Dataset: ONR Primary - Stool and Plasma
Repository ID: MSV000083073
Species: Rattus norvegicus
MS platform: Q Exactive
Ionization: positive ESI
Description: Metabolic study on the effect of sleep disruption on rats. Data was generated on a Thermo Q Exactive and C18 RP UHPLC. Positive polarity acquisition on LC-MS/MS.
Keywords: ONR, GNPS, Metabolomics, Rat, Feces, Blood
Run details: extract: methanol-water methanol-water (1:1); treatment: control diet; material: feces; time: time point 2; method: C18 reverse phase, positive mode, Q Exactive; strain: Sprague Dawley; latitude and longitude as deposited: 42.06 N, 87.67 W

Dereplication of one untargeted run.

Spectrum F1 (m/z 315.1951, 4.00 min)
315.195	999	C20H27O3+ precursor
297.221	174
297.185	111	C20H25O2+ (loss of H2O)
279.210	59
270.193	47
269.190	459	C19H25O+ (loss of CH2O2)
268.177	54
251.179	181	C19H23+ (loss of CH2O2 + H2O)
241.195	173	C18H25+ (loss of C2H2O3)
227.143	62	C16H19O+ (loss of C4H8O2)
209.133	50	C16H17+ (loss of C4H10O3)
195.117	59	C15H15+ (loss of C5H12O3)
187.112	86	C13H15O+ (loss of C7H12O2)
175.112	307	C12H15O+ (loss of C8H12O2)
171.117	52	C13H15+ (loss of C7H12O3)
161.132	147	C12H17+ (loss of C8H10O3)
161.096	95	C11H13O+ (loss of C9H14O2)
159.117	69	C12H15+ (loss of C8H12O3)
157.101	80	C12H13+ (loss of C8H14O3)
149.132	56	C11H17+ (loss of C9H10O3)
149.096	107	C10H13O+ (loss of C10H14O2)
147.117	220	C11H15+ (loss of C9H12O3)
147.080	754	C10H11O+ (loss of C10H16O2)
145.101	178	C11H13+ (loss of C9H14O3)
135.117	80	C10H15+ (loss of C10H12O3)
133.101	89	C10H13+ (loss of C10H14O3)
131.085	94	C10H11+ (loss of C10H16O3)
129.070	50	C10H9+ (loss of C10H18O3)
121.101	141	C9H13+ (loss of C11H14O3)
119.086	78	C9H11+ (loss of C11H16O3)
109.101	109	C8H13+
107.086	134	C8H11+
105.070	81	C8H9+
95.086	91	C7H11+
93.070	72	C7H9+
81.070	76	C6H9+
Annotation: The ion is C20H27O3+.

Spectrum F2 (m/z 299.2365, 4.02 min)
299.236	999	C21H31O+ precursor
282.230	65
281.226	585	C21H29+ (loss of H2O)
271.242	132	C20H31+ (loss of CO)
253.195	53	C19H25+ (loss of C2H6O)
241.195	83	C18H25+ (loss of C3H6O)
239.179	44	C18H23+ (loss of C3H8O)
225.164	70	C17H21+ (loss of C4H10O)
211.148	85	C16H19+ (loss of C5H12O)
203.143	45	C14H19O+ (loss of C7H12)
201.164	137	C15H21+ (loss of C6H10O)
199.148	70	C15H19+ (loss of C6H12O)
197.132	50	C15H17+ (loss of C6H14O)
187.148	56	C14H19+ (loss of C7H12O)
185.132	105	C14H17+ (loss of C7H14O)
175.148	69	C13H19+ (loss of C8H12O)
173.132	87	C13H17+ (loss of C8H14O)
171.117	75	C13H15+ (loss of C8H16O)
161.132	102	C12H17+ (loss of C9H14O)
159.117	127	C12H15+ (loss of C9H16O)
157.101	61	C12H13+ (loss of C9H18O)
149.132	69	C11H17+ (loss of C10H14O)
147.117	128	C11H15+ (loss of C10H16O)
145.101	107	C11H13+ (loss of C10H18O)
135.117	138	C10H15+ (loss of C11H16O)
133.101	74	C10H13+ (loss of C11H18O)
131.086	49	C10H11+ (loss of C11H20O)
123.117	75	C9H15+ (loss of C12H16O)
121.101	147	C9H13+ (loss of C12H18O)
119.086	65	C9H11+ (loss of C12H20O)
109.101	129	C8H13+ (loss of C13H18O)
107.086	79	C8H11+ (loss of C13H20O)
105.070	55	C8H9+ (loss of C13H22O)
95.086	120	C7H11+
93.070	59	C7H9+
81.070	103	C6H9+
Annotation: The ion is C21H31O+. Likely class: Steroids and steroid derivatives.

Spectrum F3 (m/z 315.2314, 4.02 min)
315.232	900	C21H31O2+ precursor
297.221	158	C21H29O+ (loss of H2O)
297.184	61
279.210	62
269.225	51
269.189	218	C19H25O+ (loss of C2H6O)
251.179	84	C19H23+ (loss of C2H8O2)
242.198	89
241.195	999	C18H25+ (loss of C3H6O2)
199.148	46	C15H19+ (loss of C6H12O2)
185.133	68	C14H17+ (loss of C7H14O2)
175.112	74	C12H15O+ (loss of C9H16O)
173.132	55	C13H17+ (loss of C8H14O2)
171.116	53	C13H15+ (loss of C8H16O2)
167.106	81	C10H15O2+ (loss of C11H16)
161.132	847	C12H17+ (loss of C9H14O2)
161.096	53	C11H13O+ (loss of C10H18O)
159.117	100	C12H15+ (loss of C9H16O2)
149.132	277	C11H17+ (loss of C10H14O2)
149.096	46	C10H13O+ (loss of C11H18O)
148.120	48
147.117	787	C11H15+ (loss of C10H16O2)
147.080	316	C10H11O+ (loss of C11H20O)
145.101	210	C11H13+ (loss of C10H18O2)
135.117	231	C10H15+ (loss of C11H16O2)
133.101	142	C10H13+ (loss of C11H18O2)
131.086	124	C10H11+ (loss of C11H20O2)
123.117	59	C9H15+ (loss of C12H16O2)
121.101	241	C9H13+ (loss of C12H18O2)
119.086	131	C9H11+ (loss of C12H20O2)
109.101	195	C8H13+
107.086	186	C8H11+
105.070	114	C8H9+
95.086	128	C7H11+
93.070	120	C7H9+
81.070	93	C6H9+
Annotation: The ion is C21H31O2+.

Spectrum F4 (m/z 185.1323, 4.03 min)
185.132	999	C14H17+ precursor
170.108	50
167.108	17
157.101	166	C12H13+ (loss of C2H4)
156.092	22
144.091	16
143.086	251	C11H11+ (loss of C3H6)
142.078	26	C11H10+•
139.112	15
131.086	22	C10H11+ (loss of C4H6)
129.070	162	C10H9+ (loss of C4H8)
128.062	23
121.101	21	C9H13+ (loss of C5H4)
110.001	14
105.070	28	C8H9+ (loss of C6H8)
93.070	28	C7H9+ (loss of C7H8)
84.960	37
81.070	16	C6H9+ (loss of C8H8)
79.055	20	C6H7+ (loss of C8H10)
79.021	18
56.965	19
Annotation: The ion is C14H17+.

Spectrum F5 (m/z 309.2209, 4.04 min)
309.221	999	C22H29O+ precursor
292.213	27
291.211	270	C22H27+ (loss of H2O)
281.226	172	C21H29+ (loss of CO)
267.175	33	C19H23O+ (loss of C3H6)
263.180	37	C20H23+ (loss of C2H6O)
253.195	95	C19H25+ (loss of C3H4O)
253.158	37	C18H21O+ (loss of C4H8)
251.179	176	C19H23+ (loss of C3H6O)
249.163	55	C19H21+ (loss of C3H8O)
237.163	34	C18H21+ (loss of C4H8O)
235.148	93	C18H19+ (loss of C4H10O)
225.164	42	C17H21+ (loss of C5H8O)
213.164	55	C16H21+ (loss of C6H8O)
211.148	74	C16H19+ (loss of C6H10O)
209.133	39	C16H17+ (loss of C6H12O)
208.123	26
199.148	54	C15H19+ (loss of C7H10O)
197.132	49	C15H17+ (loss of C7H12O)
195.117	44	C15H15+ (loss of C7H14O)
185.133	106	C14H17+ (loss of C8H12O)
183.117	44	C14H15+ (loss of C8H14O)
171.116	35	C13H15+ (loss of C9H14O)
169.101	27	C13H13+ (loss of C9H16O)
159.117	94	C12H15+ (loss of C10H14O)
157.101	47	C12H13+ (loss of C10H16O)
147.117	28	C11H15+ (loss of C11H14O)
145.101	46	C11H13+ (loss of C11H16O)
131.086	27	C10H11+ (loss of C12H18O)
119.086	29	C9H11+ (loss of C13H18O)
109.101	32	C8H13+
107.086	40	C8H11+
105.070	42	C8H9+
95.086	44	C7H11+
93.070	27	C7H9+
81.070	48	C6H9+
Annotation: The ion is C22H29O+.

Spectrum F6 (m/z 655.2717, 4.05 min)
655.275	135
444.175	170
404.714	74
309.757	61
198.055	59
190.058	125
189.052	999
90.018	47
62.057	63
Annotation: No confident match or formula.

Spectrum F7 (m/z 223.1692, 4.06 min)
223.169	999	C14H23O2+ precursor
210.108	26
205.122	21
195.116	16
181.101	24
177.164	183	C13H21+ (loss of CH2O2)
177.128	18	C12H17O+ (loss of C2H6O)
176.980	18
163.148	25	C12H19+ (loss of C2H4O2)
159.116	17	C12H15+ (loss of C2H8O2)
149.132	16	C11H17+ (loss of C3H6O2)
145.102	24	C11H13+ (loss of C3H10O2)
135.116	18	C10H15+ (loss of C4H8O2)
135.080	23	C9H11O+ (loss of C5H12O)
131.086	24
121.101	49	C9H13+ (loss of C5H10O2)
121.064	19	C8H9O+ (loss of C6H14O)
111.044	90	C6H7O2+ (loss of C8H16)
109.101	24	C8H13+ (loss of C6H10O2)
107.086	119	C8H11+ (loss of C6H12O2)
105.070	34	C8H9+ (loss of C6H14O2)
97.065	36	C6H9O+ (loss of C8H14O)
95.086	96	C7H11+ (loss of C7H12O2)
95.049	26	C6H7O+ (loss of C8H16O)
93.070	188	C7H9+ (loss of C7H14O2)
91.054	44	C7H7+ (loss of C7H16O2)
83.086	20	C6H11+ (loss of C8H12O2)
83.049	122	C5H7O+ (loss of C9H16O)
81.070	124	C6H9+ (loss of C8H14O2)
79.055	140	C6H7+ (loss of C8H16O2)
71.050	22	C4H7O+ (loss of C10H16O)
69.071	64	C5H9+ (loss of C9H14O2)
67.055	81	C5H7+ (loss of C9H16O2)
65.039	17	C5H5+ (loss of C9H18O2)
56.965	24
55.055	71	C4H7+ (loss of C10H16O2)
Annotation: The ion is C14H23O2+.

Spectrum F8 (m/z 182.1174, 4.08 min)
182.118	426	C10H16NO2+ precursor
164.107	103	C10H14NO+ (loss of H2O)
123.100	60
122.097	999	C8H12N+ (loss of C2H4O2)
Annotation: The ion is C10H16NO2+.
